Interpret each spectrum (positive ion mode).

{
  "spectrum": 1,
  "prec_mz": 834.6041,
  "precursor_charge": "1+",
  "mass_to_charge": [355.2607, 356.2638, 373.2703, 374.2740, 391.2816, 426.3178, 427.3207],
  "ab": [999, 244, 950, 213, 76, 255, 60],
  "assignment": ["C24H35O2+", "", "C24H37O3+", "", "C24H39O4+", "C24H44NO5+", ""]
}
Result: The ion is C48H84NO10+. Likely class: Steroids and steroid derivatives. Retention time: 312 s.

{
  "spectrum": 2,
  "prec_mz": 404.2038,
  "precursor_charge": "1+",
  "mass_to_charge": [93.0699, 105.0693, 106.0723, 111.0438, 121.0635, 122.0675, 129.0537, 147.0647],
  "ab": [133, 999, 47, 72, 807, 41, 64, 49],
  "assignment": ["C7H9+", "C8H9+", "", "C6H7O2+", "C8H9O+", "", "C6H9O3+", "C6H11O4+"]
}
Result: Ion C22H30NO6+, likely [M+NH4]+ of C22H26O6; structure open. Retention time: 315 s.
Possible structures for C22H26O6 [M+NH4]+ (probability): Cc1ccc(C2OC3COC(c4ccc(C)cc4)OC3C(C(O)CO)O2)cc1 47% | Cc1ccc(C2OCC(C(O)C(O)C3COC(c4ccc(C)cc4)O3)O2)cc1 9% | Cc1ccccc1C1OC2COC(c3ccccc3C)OC2C(C(O)CO)O1 4% | Cc1ccc(C2OCC(C3OC(c4ccc(C)cc4)OC3C(O)CO)O2)cc1 3% | something else 37%

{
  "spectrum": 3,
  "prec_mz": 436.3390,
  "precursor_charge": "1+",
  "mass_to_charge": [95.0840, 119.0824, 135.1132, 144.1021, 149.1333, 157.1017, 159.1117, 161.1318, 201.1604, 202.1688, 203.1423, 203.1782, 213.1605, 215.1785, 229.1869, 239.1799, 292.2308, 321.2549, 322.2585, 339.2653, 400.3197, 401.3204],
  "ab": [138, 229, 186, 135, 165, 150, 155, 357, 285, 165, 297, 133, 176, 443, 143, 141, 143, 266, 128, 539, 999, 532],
  "assignment": ["", "", "", "C7H14NO2+", "", "C12H13+", "", "C12H17+", "", "", "C14H19O+", "C15H23+", "", "C16H23+", "", "C18H23+", "", "C24H33+", "", "C24H35O+ (C2H11NO3 lost)", "C26H42NO2+ (2 H2O lost)", ""]
}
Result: Ion C26H46NO4+, likely [M+H]+ of C26H45NO4; structure open. Retention time: 320 s.
Possible structures for C26H45NO4 [M+H]+ (probability): CC(CCC(=O)OCCN)C1CCC2C3CCC4CC(O)CCC4(C)C3CC(O)C12C (in silico) 21% | something else 79%

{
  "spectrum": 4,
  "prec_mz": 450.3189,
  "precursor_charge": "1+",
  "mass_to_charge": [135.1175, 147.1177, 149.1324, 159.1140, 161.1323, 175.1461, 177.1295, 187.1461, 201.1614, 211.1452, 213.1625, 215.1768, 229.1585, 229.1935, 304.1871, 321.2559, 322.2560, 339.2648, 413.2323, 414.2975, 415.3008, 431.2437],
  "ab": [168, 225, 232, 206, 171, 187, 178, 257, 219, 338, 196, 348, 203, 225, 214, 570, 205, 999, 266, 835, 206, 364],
  "assignment": ["", "", "C11H17+", "", "C12H17+", "", "", "", "", "", "C16H21+", "", "C16H21O+", "C17H25+", "", "C24H33+", "C16H36NO5+", "", "", "C26H40NO3+ (2 H2O lost)", "", ""]
}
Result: Putatively glycodeoxycholic acid (C26H43NO5, [M+H]+): CC(CCC(=O)NCC(=O)O)C1CCC2C3CCC4CC(O)CCC4(C)C3CC(O)C12C. (Lipids and lipid-like molecules / Steroids and steroid derivatives). Retention time: 324 s.

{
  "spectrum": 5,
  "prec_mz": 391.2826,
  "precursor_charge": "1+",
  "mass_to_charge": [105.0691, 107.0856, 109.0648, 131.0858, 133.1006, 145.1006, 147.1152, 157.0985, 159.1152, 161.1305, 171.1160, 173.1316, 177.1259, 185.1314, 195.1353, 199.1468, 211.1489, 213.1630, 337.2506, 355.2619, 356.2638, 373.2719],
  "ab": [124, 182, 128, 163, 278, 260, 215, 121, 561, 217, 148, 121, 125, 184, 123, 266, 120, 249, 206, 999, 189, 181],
  "assignment": ["C8H9+", "C8H11+", "C7H9O+", "C10H11+", "C10H13+", "C11H13+", "", "", "", "", "C13H15+", "C13H17+", "C12H17O+", "C14H17+", "", "C15H19+", "", "C16H21+", "C24H33O+ (3 H2O lost)", "C24H35O2+ (2 H2O lost)", "", "C24H37O3+ (H2O lost)"]
}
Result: Ion C24H39O4+, likely [M+H]+ of C24H38O4; structure open. Likely class: Steroids and steroid derivatives. Retention time: 330 s.
Possible structures for C24H38O4 [M+H]+ (probability): CC(CCC(=O)O)C1CCC2C3CC(=O)C4CC(O)CCC4(C)C3CCC12C 9% | 3beta,7beta-Dihydroxychol-5-en-24-oic Acid, CC(CCC(=O)O)C1CCC2C3C(O)C=C4CC(O)CCC4(C)C3CCC12C 5% | something else 86%

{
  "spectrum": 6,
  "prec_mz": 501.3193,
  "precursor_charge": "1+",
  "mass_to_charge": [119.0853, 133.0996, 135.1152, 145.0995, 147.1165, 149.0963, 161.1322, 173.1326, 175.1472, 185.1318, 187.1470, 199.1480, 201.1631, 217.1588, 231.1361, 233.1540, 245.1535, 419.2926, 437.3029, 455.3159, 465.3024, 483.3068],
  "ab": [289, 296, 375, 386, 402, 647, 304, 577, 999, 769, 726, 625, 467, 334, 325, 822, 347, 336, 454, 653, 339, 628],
  "assignment": ["C9H11+", "", "", "", "C11H15+", "C10H13O+", "C12H17+", "C13H17+", "C13H19+", "C14H17+", "C14H19+", "C15H19+", "C15H21+", "C15H21O+", "C15H19O2+", "C15H21O2+", "C16H21O2+", "C29H39O2+ (CH6O4 lost)", "C29H41O3+ (CH2O2 + H2O lost)", "C29H43O4+ (CH2O2 lost)", "", "C30H43O5+ (H2O lost)"]
}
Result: The ion is C30H45O6+. Retention time: 338 s.

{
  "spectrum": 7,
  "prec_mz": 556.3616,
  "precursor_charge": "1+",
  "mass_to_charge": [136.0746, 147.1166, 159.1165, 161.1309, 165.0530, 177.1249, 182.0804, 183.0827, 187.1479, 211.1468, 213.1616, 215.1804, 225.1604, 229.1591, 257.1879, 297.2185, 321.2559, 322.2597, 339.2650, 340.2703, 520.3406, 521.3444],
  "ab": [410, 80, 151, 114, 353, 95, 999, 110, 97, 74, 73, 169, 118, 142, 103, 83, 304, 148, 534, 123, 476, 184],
  "assignment": ["C8H10NO+", "C11H15+", "C12H15+", "", "", "", "C9H12NO3+", "", "C14H19+", "C16H19+", "", "", "", "C16H21O+", "C18H25O+", "", "C24H33+", "", "", "", "C33H46NO4+ (2 H2O lost)", ""]
}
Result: C33H49NO6, seen as [M+H]+. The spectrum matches Tyr-DCA, CC(CCC(=O)NC(Cc1ccc(O)cc1)C(=O)O)C1CCC2C3CCC4CC(O)CCC4(C)C3CC(O)C12C (MSI level 2). The spectrum does not separate it from Tyr-HDCA (CC(CCC(=O)NC(Cc1ccc(O)cc1)C(=O)O)C1CCC2C3CC(O)C4CC(O)CCC4(C)C3CCC12C). Retention time: 338 s.

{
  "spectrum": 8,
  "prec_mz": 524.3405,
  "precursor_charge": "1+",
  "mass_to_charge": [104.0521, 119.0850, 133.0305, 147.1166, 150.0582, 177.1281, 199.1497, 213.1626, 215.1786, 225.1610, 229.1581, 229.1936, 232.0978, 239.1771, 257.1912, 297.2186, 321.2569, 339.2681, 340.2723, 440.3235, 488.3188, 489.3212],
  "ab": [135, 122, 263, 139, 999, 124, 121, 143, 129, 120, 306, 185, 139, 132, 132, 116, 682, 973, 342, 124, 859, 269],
  "assignment": ["C4H10NS+", "C9H11+", "C5H9O2S+", "C11H15+", "C5H12NO2S+", "", "C12H23S+", "C16H21+", "C16H23+", "", "C16H21O+", "C17H25+", "", "", "C15H29OS+", "C21H29O+", "", "C24H35O+", "", "", "C29H46NO3S+ (2 H2O lost)", ""]
}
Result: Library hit: Met-DCA; C29H49NO5S; [M+H]+; C(CCSC)(NC(=O)CCC(C)C1CCC2C3CCC4CC(O)CCC4(C)C3CC(O)C12C)C(=O)O. Could also be Met-CDCA (CSCCC(NC(=O)CCC(C)C1CCC2C3C(O)CC4CC(O)CCC4(C)C3CCC12C)C(=O)O). Retention time: 354 s.

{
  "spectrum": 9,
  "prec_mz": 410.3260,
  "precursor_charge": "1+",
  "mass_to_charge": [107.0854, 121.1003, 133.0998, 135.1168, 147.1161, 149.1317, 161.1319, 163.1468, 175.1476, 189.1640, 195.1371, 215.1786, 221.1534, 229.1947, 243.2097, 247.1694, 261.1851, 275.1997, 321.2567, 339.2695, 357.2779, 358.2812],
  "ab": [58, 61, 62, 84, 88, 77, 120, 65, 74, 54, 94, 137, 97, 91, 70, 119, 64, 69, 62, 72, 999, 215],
  "assignment": ["C8H11+", "C9H13+", "", "C10H15+", "C11H15+", "C11H17+", "C12H17+", "C12H19+", "C13H19+", "C14H21+", "C12H19O2+", "C16H23+", "C14H21O2+", "", "", "", "", "", "C24H33+ (H11NO4 lost)", "", "C24H37O2+ (2 H2O + NH3 lost)", ""]
}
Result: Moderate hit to Deoxycholic acid, C1(O)CCC2(C)C(CCC3C2CC(O)C2(C)C(C(C)CCC(=O)O)CCC32)C1; C24H40O4 as [M+NH4]+. The formula is firmer than the structure. The spectrum does not separate it from ChenoDeoxyCholic acid (CC(CCC(=O)O)C1CCC2C3C(O)CC4CC(O)CCC4(C)C3CCC12C). Compound class: Lipids and lipid-like molecules / Steroids and steroid derivatives. Retention time: 356 s.

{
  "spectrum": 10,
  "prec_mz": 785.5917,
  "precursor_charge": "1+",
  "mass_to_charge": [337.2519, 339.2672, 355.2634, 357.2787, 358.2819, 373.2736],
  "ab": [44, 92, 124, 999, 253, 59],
  "assignment": ["C24H33O+", "C24H35O+", "C24H35O2+", "C24H37O2+", "", "C24H37O3+"]
}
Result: The ion is C48H81O8+. Retention time: 359 s.
Possible structures for C24H40O4 [2M+H]+ (probability): Deoxycholic acid, CC(CCC(=O)O)C1CCC2C3CCC4CC(O)CCC4(C)C3CC(O)C12C 30% | ChenoDeoxyCholic acid, CC(CCC(=O)O)C1CCC2C3C(O)CC4CC(O)CCC4(C)C3CCC12C 13% | Hyodeoxycholic acid, CC(CCC(=O)O)C1CCC2C3CC(O)C4CC(O)CCC4(C)C3CCC12C 5% | CC(CCC(=O)O)C1CCC2C3CCC4CC(O)CCC4(C)C3C(O)CC12C 4% | 1beta,3alpha-Dihydroxy-5beta-cholan-24-oic Acid, CC(CCC(=O)O)C1CCC2C3CCC4CC(O)CC(O)C4(C)C3CCC12C 3% | something else 45%

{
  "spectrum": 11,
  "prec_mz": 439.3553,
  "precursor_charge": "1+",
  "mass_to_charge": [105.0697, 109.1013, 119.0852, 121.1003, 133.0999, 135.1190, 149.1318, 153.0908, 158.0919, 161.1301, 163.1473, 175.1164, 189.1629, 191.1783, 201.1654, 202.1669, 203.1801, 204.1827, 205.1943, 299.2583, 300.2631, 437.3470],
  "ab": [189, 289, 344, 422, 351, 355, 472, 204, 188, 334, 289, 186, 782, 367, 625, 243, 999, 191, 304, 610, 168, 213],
  "assignment": ["C8H9+", "C8H13+", "C9H11+", "C9H13+", "C10H13+", "", "C11H17+", "C9H13O2+", "", "", "C12H19+", "", "C14H21+", "C14H23+", "", "", "C15H23+", "", "C15H25+", "", "", ""]
}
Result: The ion is C30H47O2+. Likely class: Prenol lipids. Retention time: 362 s.

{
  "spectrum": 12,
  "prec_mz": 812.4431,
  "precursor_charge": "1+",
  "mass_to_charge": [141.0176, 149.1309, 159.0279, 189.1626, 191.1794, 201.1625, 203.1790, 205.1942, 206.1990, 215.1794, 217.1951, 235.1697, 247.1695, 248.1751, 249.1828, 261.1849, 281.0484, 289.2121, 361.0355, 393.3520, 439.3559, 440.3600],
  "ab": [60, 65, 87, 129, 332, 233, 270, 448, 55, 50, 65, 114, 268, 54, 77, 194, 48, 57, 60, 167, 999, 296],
  "assignment": ["C6H5O4+", "", "C6H7O5+", "C14H21+", "C14H23+", "C15H21+", "C15H23+", "C15H25+", "", "C16H23+", "C16H25+", "C15H23O2+", "C16H23O2+", "", "C16H25O2+", "C17H25O2+", "C9H13O10+", "", "", "C29H45+", "C30H47O2+", ""]
}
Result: Ion C41H66NO15+, likely [M+NH4]+ of C41H62O15; structure open. Likely class: Prenol lipids. Retention time: 362 s.
Possible structures for C41H62O15 [M+NH4]+ (probability): Betavulgaroside IV, CC1(C)CCC2(C(=O)O)CCC3(C)C(=CCC4C5(C)CCC(OC6OC(C(=O)O)C(O)C(OC(OCC(=O)O)C(O)C(=O)O)C6O)C(C)(C)C5CCC43C)C2C1 48% | CC1C(OC2OC(C(=O)O)C(O)C(O)C2OC2OC(C(=O)O)C(O)C(O)C2O)CCC2(C)C1CCC1(C)C2CC=C2C3CC(C)(C(=O)O)CCC3(C)CCC21C 9% | something else 43%

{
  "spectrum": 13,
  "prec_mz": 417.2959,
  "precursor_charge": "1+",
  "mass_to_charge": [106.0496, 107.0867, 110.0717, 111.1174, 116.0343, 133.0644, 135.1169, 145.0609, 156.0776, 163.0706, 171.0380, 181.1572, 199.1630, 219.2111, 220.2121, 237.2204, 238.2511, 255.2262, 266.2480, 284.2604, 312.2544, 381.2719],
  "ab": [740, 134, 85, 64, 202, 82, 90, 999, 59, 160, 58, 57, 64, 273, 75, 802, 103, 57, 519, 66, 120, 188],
  "assignment": ["C3H8NO3+", "", "", "C8H15+", "C4H6NO3+", "C9H9O+", "C10H15+", "C5H9N2O3+", "", "C5H11N2O4+", "", "C12H21O+", "", "C16H27+", "", "C16H29O+", "C16H32N+", "", "C17H32NO+", "", "C18H34NO3+", "C21H37N2O4+ (2 H2O lost)"]
}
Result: Ion C21H41N2O6+, likely [M+H]+ of C21H40N2O6; structure open. Likely class: Carboxylic acids and derivatives. Retention time: 375 s.
Possible structures for C21H40N2O6 [M+H]+ (probability): CCCCCCCCCCCCCC(O)CC(=O)NCC(=O)NC(CO)C(=O)O (in silico) 18% | CC(C)CCCCCCCCCCC(O)CC(=O)NCC(=O)NC(CO)C(=O)O (in silico) 4% | something else 78%

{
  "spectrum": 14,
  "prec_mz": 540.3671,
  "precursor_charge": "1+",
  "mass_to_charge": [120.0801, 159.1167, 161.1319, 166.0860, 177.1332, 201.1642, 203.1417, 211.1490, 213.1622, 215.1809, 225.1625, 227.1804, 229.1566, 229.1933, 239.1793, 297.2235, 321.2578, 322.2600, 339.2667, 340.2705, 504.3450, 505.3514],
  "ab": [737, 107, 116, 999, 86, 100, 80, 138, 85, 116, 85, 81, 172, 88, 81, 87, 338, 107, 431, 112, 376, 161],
  "assignment": ["C8H10N+", "C12H15+", "C12H17+", "C9H12NO2+", "", "C15H21+", "C14H19O+", "", "C16H21+", "", "C17H21+", "", "C16H21O+", "C17H25+", "C18H23+", "", "C24H33+", "", "C24H35O+", "", "C33H46NO3+ (2 H2O lost)", "C33H47NO3+•"]
}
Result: [M+H]+ of Phe-DCA (C33H49NO5); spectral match. CC(CCC(=O)NC(Cc1ccccc1)C(=O)O)C1CCC2C3CCC4CC(O)CCC4(C)C3CC(O)C12C Alternative with the same formula: Phenylalanine conjugated chenodeoxycholic acid (CC(CCC(=O)NC(Cc1ccccc1)C(=O)O)C1CCC2C3C(O)CC4CC(O)CCC4(C)C3CCC12C). Retention time: 377 s.

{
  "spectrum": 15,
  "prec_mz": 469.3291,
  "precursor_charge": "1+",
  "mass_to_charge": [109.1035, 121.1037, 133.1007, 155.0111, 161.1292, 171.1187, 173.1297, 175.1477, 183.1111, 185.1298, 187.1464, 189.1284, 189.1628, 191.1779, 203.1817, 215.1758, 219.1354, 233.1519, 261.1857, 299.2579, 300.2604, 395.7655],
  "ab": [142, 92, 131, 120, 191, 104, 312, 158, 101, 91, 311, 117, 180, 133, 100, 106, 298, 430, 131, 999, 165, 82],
  "assignment": ["", "", "C10H13+", "", "", "", "", "C13H19+", "", "", "C14H19+", "", "C14H21+", "C14H23+", "", "", "", "C15H21O2+", "C17H25O2+", "C18H35O3+", "", ""]
}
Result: The ion is C30H45O4+. Retention time: 379 s.

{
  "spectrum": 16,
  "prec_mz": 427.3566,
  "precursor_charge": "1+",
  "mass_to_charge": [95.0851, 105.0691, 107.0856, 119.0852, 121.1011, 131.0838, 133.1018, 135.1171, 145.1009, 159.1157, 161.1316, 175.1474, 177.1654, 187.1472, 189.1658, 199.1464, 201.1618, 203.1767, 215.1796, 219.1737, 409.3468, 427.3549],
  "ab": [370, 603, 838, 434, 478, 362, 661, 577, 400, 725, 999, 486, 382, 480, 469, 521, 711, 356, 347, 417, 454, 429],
  "assignment": ["C7H11+", "C8H9+", "C8H11+", "C9H11+", "C9H13+", "", "", "C10H15+", "C11H13+", "C12H15+", "C12H17+", "C13H19+", "", "C14H19+", "", "C15H19+", "", "", "C16H23+", "C15H23O+", "C29H45O+ (H2O lost)", "C29H47O2+ precursor"]
}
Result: The ion is C29H47O2+. Retention time: 380 s.

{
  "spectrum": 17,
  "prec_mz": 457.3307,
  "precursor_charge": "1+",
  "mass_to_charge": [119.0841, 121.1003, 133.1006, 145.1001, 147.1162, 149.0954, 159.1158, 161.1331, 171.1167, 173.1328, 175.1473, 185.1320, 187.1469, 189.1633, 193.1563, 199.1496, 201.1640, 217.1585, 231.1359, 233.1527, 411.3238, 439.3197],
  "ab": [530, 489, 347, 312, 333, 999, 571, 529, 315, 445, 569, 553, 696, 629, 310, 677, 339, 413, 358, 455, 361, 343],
  "assignment": ["", "C9H13+", "C10H13+", "C11H13+", "C11H15+", "C10H13O+", "C12H15+", "", "C13H15+", "C13H17+", "C13H19+", "C14H17+", "C14H19+", "C14H21+", "", "", "C15H21+", "C15H21O+", "C15H19O2+", "C15H21O2+", "C28H43O2+ (CH2O2 lost)", "C29H43O3+ (H2O lost)"]
}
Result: The ion is C29H45O4+. Retention time: 383 s.

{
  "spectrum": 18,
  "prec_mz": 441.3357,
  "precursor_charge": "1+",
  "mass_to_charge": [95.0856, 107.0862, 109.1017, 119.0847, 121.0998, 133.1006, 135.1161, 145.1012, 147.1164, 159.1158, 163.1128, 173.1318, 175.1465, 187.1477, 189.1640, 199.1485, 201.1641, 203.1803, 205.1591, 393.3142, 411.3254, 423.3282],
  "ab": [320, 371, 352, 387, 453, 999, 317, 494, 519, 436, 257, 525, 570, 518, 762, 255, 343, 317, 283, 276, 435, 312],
  "assignment": ["C7H11+", "C8H11+", "C8H13+", "C9H11+", "", "C10H13+", "C10H15+", "C11H13+", "C11H15+", "C12H15+", "", "C13H17+", "", "C14H19+", "C14H21+", "C15H19+", "C15H21+", "", "C14H21O+", "C28H41O+ (CH4O2 lost)", "C28H43O2+ (CH2O lost)", ""]
}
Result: The ion is C29H45O3+. Retention time: 385 s.

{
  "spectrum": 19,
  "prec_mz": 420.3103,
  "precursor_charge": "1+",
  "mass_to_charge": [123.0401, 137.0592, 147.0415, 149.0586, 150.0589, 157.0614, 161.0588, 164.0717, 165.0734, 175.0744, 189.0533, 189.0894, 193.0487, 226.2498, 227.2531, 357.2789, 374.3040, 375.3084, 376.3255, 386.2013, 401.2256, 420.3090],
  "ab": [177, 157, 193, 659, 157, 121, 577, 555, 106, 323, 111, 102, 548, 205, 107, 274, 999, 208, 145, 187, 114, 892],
  "assignment": ["", "C8H9O2+", "", "C9H9O2+", "", "", "C10H9O2+", "", "", "C11H11O2+", "C11H9O3+", "C12H13O2+", "C10H9O4+", "", "", "C24H37O2+ (CH5NO2 lost)", "C24H40NO2+ (CH2O2 lost)", "", "", "", "", "C25H42NO4+ precursor"]
}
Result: Ion C25H42NO4+, likely [M+H]+ of C25H41NO4; structure open. Retention time: 385 s.
Possible structures for C25H41NO4 [M+H]+ (probability): CCCCCCCCCCCCCCCC1NC(C(=O)O)Cc2cc(O)c(O)cc21 (in silico) 16% | something else 84%

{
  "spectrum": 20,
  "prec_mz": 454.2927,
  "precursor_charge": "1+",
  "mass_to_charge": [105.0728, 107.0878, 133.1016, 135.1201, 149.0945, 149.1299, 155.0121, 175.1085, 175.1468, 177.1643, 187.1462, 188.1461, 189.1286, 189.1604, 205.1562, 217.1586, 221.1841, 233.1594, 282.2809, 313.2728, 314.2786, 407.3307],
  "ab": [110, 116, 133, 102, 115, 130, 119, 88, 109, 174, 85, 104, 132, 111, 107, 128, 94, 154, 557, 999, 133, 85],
  "assignment": ["", "", "C10H13+", "", "", "", "", "", "C13H19+", "C13H21+", "", "", "", "", "", "C15H21O+", "", "", "", "C19H37O3+", "", ""]
}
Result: Lipid: LPE 16:0 (C21H44NO7P, [M+H]+). Retention time: 387 s.

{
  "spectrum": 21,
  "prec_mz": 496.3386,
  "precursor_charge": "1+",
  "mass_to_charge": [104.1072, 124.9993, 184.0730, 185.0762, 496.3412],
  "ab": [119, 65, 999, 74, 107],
  "assignment": ["C5H14NO+", "C2H6O4P+", "C5H15NO4P+", "", "C24H51NO7P+ precursor"]
}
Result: Level 3: LPC 16:0 | C24H50NO7P | [M+H]+. Branching and the place of the chain on the backbone are not determined. Retention time: 393 s.

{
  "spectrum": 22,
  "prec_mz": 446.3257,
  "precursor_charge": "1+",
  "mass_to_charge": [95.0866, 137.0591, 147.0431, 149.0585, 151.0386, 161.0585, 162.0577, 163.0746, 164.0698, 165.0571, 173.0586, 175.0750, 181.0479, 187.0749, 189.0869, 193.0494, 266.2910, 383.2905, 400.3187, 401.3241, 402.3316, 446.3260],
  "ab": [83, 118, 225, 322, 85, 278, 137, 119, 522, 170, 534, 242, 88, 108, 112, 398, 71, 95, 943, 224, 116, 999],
  "assignment": ["", "C8H9O2+", "C9H7O2+", "C9H9O2+", "C8H7O3+", "C10H9O2+", "", "C10H11O2+", "C9H10NO2+", "C12H7N+•", "C11H9O2+", "C11H11O2+", "C9H9O4+", "C12H11O2+", "", "C10H9O4+", "", "", "C26H42NO2+ (CH2O2 lost)", "", "", "C27H44NO4+ precursor"]
}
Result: The ion is C27H44NO4+. Retention time: 394 s.

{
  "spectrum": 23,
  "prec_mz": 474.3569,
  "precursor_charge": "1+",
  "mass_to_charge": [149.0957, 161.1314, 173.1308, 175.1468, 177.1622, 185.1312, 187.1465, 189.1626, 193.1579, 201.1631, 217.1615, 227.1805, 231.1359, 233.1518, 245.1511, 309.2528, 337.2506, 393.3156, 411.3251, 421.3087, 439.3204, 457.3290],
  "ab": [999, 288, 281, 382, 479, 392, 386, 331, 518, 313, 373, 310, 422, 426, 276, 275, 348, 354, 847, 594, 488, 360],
  "assignment": ["C10H13O+", "C12H17+", "", "C13H19+", "C13H21+", "C14H17+", "C14H19+", "C14H21+", "C13H21O+", "C15H21+", "", "", "C15H19O2+", "C15H21O2+", "", "", "", "C28H41O+ (CH7NO3 lost)", "C28H43O2+ (CH5NO2 lost)", "C29H41O2+ (2 H2O + NH3 lost)", "C29H43O3+ (H2O + NH3 lost)", "C29H45O4+ (NH3 lost)"]
}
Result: The ion is C29H48NO4+. Retention time: 395 s.

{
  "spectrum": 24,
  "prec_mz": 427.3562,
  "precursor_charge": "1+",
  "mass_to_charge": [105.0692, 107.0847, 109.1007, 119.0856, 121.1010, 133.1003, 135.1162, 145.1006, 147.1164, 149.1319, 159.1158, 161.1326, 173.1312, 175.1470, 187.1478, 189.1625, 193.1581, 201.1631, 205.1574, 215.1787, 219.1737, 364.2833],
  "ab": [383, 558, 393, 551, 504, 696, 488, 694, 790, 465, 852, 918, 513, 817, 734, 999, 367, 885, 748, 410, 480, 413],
  "assignment": ["C8H9+", "C8H11+", "C8H13+", "C9H11+", "C9H13+", "C10H13+", "C10H15+", "C11H13+", "C11H15+", "C11H17+", "C12H15+", "C12H17+", "C13H17+", "C13H19+", "C14H19+", "C14H21+", "C13H21O+", "C15H21+", "C14H21O+", "C16H23+", "C15H23O+", ""]
}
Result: The ion is C29H47O2+. Retention time: 401 s.

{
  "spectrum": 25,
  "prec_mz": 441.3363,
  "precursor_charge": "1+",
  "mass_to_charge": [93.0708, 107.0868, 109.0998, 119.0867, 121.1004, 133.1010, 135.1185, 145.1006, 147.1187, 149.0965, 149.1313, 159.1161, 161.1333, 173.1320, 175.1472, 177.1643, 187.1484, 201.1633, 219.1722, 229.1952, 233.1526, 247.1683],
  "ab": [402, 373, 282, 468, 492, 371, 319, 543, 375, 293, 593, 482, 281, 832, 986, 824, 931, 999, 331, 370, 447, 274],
  "assignment": ["", "", "", "", "C9H13+", "C10H13+", "", "C11H13+", "", "C10H13O+", "C11H17+", "C12H15+", "", "C13H17+", "C13H19+", "C13H21+", "C14H19+", "C15H21+", "", "C17H25+", "C15H21O2+", "C16H23O2+"]
}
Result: Formula only (level 4): ion C29H45O3+; adduct uncertain. Retention time: 407 s.

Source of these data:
Source: Mus musculus
MS platform: impact
Study design: Mouse caecum tissue extracts were profiled by untargeted LC-MS/MS to study metabolites linked to intestinal FXR agonism and colon cancer. Runs include healthy caecum samples, colorectal cancer samples, solvent blanks, wash runs and standard mixes.
This injection: method: C18 RP-UHPLC, Bruker Maxis Impact, positive ESI; health: healthy; extract: methanol-water (1:1); material: caecum tissue
Title: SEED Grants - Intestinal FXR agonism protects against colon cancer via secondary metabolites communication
Tags: SEED Grants, Mouse, GNPS, Metabolomics
